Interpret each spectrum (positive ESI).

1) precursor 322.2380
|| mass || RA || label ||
|| 95.086 || 8 || C7H11+ ||
|| 107.086 || 9 || C8H11+ ||
|| 109.101 || 9 || C8H13+ ||
|| 114.091 || 100 || C6H12NO+ ||
|| 177.128 || 98 || C12H17O+ ||
|| 187.133 || 10 || C10H19O3+ ||
|| 199.169 || 13 || C12H23O2+ ||
|| 287.165 || 12 ||  ||
|| 290.212 || 91 || C18H28NO2+ ||
|| 305.175 || 11 ||  ||
Assignment: Ion formula C19H32NO3+; adduct and structure open. Retention time: 9.3 min.

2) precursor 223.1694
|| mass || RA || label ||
|| 81.070 || 29 || C6H9+ ||
|| 93.070 || 28 || C7H9+ ||
|| 95.086 || 75 || C7H11+ ||
|| 105.070 || 24 || C8H9+ ||
|| 107.086 || 43 || C8H11+ ||
|| 131.086 || 28 ||  ||
|| 145.101 || 41 || C11H13+ ||
|| 187.148 || 100 || C14H19+ ||
|| 205.159 || 78 || C14H21O+ ||
|| 223.169 || 87 || precursor ||
Assignment: Level 3: related to the [M+H-H2O]+ ion of 5-hydroxyculmorin, CC1(C)C(O)CCC2(C)C3C(O)CC2(C)C(O)C31, with -CH2 (-14.0157 Da). Ion formula C14H23O2+. Retention time: 9.3 min.

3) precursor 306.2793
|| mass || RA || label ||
|| 119.086 || 2 ||  ||
|| 128.143 || 2 ||  ||
|| 130.159 || 41 || C8H20N+ ||
|| 135.080 || 2 ||  ||
|| 137.096 || 4 ||  ||
|| 149.133 || 2 ||  ||
|| 161.096 || 1 ||  ||
|| 177.127 || 100 || C12H17O+ ||
|| 306.279 || 45 || precursor ||
Assignment: C20H36NO+; most likely C20H35NO as [M+H]+. No structure assigned. Likely class: Benzene and substituted derivatives. Retention time: 9.3 min.
Candidates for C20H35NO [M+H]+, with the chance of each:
2-tert-butyl-6-[(dibutylamino)methyl]-4-methylphenol, CCCCN(CCCC)Cc1cc(C)cc(C(C)(C)C)c1O, p=34%
2-tert-butyl-4-[(dibutylamino)methyl]-6-methylphenol, CCCCN(CCCC)Cc1cc(C)c(O)c(C(C)(C)C)c1, p=4%
other, p=62%

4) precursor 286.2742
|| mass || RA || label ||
|| 86.060 || 5 || C4H8NO+ ||
|| 95.086 || 7 || C7H11+ ||
|| 100.076 || 12 || C5H10NO+ ||
|| 153.091 || 5 ||  ||
|| 177.164 || 5 ||  ||
|| 230.212 || 10 || C13H28NO2+ ||
|| 268.264 || 100 || C17H34NO+ ||
|| 269.175 || 6 ||  ||
|| 269.211 || 8 ||  ||
|| 286.275 || 21 || precursor ||
Assignment: C17H36NO2+; most likely C17H35NO2 as [M+H]+. No structure assigned. Retention time: 9.3 min.

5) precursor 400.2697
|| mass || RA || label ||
|| 95.049 || 72 || C6H7O+ ||
|| 95.086 || 6 || C7H11+ ||
|| 97.065 || 19 || C6H9O+ ||
|| 135.081 || 6 || C9H11O+ ||
|| 139.075 || 45 || C8H11O2+ ||
|| 149.060 || 6 || C9H9O2+ ||
|| 149.096 || 8 || C10H13O+ ||
|| 167.107 || 100 || C10H15O2+ ||
|| 207.138 || 9 || C13H19O2+ ||
|| 225.148 || 7 || C13H21O3+ ||
Assignment: Ion formula C21H38NO6+; adduct and structure open. Retention time: 9.3 min.

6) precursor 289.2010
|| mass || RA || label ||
|| 91.054 || 7 || C7H7+ ||
|| 99.044 || 23 || C5H7O2+ ||
|| 103.039 || 11 || C4H7O3+ ||
|| 103.075 || 13 || C5H11O2+ ||
|| 109.101 || 31 || C8H13+ ||
|| 119.086 || 13 || C9H11+ ||
|| 137.096 || 12 || C9H13O+ ||
|| 181.122 || 8 ||  ||
|| 199.133 || 100 || C11H19O3+ ||
|| 213.149 || 74 || C12H21O3+ ||
Assignment: C15H29O5+; most likely C15H28O5 as [M+H]+. No structure assigned. Retention time: 9.4 min.

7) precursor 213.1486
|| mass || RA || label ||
|| 91.054 || 17 || C7H7+ ||
|| 93.070 || 14 || C7H9+ ||
|| 95.086 || 19 || C7H11+ ||
|| 99.044 || 100 || C5H7O2+ ||
|| 103.039 || 23 || C4H7O3+ ||
|| 109.101 || 22 || C8H13+ ||
|| 119.086 || 23 || C9H11+ ||
|| 137.096 || 11 || C9H13O+ ||
|| 181.122 || 13 || C11H17O2+ ||
|| 213.148 || 67 || precursor ||
Assignment: Ion formula C12H21O3+; adduct and structure open. Retention time: 9.4 min.

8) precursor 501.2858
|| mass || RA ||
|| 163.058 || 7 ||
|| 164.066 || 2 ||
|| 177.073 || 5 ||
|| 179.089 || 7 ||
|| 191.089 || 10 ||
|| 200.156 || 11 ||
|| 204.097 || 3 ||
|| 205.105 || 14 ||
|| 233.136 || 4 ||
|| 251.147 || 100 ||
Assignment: Unknown. Retention time: 9.4 min.

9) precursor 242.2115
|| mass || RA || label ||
|| 81.070 || 15 || C6H9+ ||
|| 83.086 || 10 || C6H11+ ||
|| 93.070 || 9 || C7H9+ ||
|| 95.086 || 24 || C7H11+ ||
|| 109.101 || 16 || C8H13+ ||
|| 133.101 || 8 || C10H13+ ||
|| 175.148 || 13 || C13H19+ ||
|| 210.185 || 28 || C13H24NO+ ||
|| 225.185 || 10 || C14H25O2+ ||
|| 242.212 || 100 || precursor ||
Assignment: Ion formula C14H28NO2+; adduct and structure open. Retention time: 9.4 min.

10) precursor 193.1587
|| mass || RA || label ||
|| 81.070 || 31 || C6H9+ ||
|| 93.070 || 24 || C7H9+ ||
|| 95.086 || 49 || C7H11+ ||
|| 109.101 || 27 || C8H13+ ||
|| 119.086 || 38 || C9H11+ ||
|| 120.053 || 34 ||  ||
|| 133.101 || 40 || C10H13+ ||
|| 147.117 || 24 || C11H15+ ||
|| 175.148 || 96 || C13H19+ ||
|| 193.159 || 100 || precursor ||
Assignment: Ion formula C13H21O+; adduct and structure open. May be an in-source fragment. Retention time: 9.4 min.

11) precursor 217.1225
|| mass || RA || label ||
|| 107.086 || 15 || C8H11+ ||
|| 157.102 || 31 || C12H13+ ||
|| 159.117 || 25 || C12H15+ ||
|| 160.089 || 17 || C11H12O+• ||
|| 161.096 || 17 || C11H13O+ ||
|| 171.117 || 15 || C13H15+ ||
|| 175.112 || 19 || C12H15O+ ||
|| 189.128 || 27 || C13H17O+ ||
|| 199.112 || 16 || C14H15O+ ||
|| 217.123 || 100 || precursor ||
Assignment: Ion formula C14H17O2+; adduct and structure open. Retention time: 9.5 min.

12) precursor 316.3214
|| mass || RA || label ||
|| 85.101 || 3 || C6H13+ ||
|| 88.076 || 12 ||  ||
|| 95.086 || 1 || C7H11+ ||
|| 99.044 || 2 ||  ||
|| 106.086 || 27 ||  ||
|| 139.075 || 2 ||  ||
|| 183.102 || 2 ||  ||
|| 203.107 || 2 ||  ||
|| 281.211 || 2 ||  ||
|| 316.322 || 100 || precursor ||
Assignment: Ion formula C19H42NO2+; adduct and structure open. Retention time: 9.6 min.

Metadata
Source given for the study: environmental samples
Instrument: Q Exactive
Study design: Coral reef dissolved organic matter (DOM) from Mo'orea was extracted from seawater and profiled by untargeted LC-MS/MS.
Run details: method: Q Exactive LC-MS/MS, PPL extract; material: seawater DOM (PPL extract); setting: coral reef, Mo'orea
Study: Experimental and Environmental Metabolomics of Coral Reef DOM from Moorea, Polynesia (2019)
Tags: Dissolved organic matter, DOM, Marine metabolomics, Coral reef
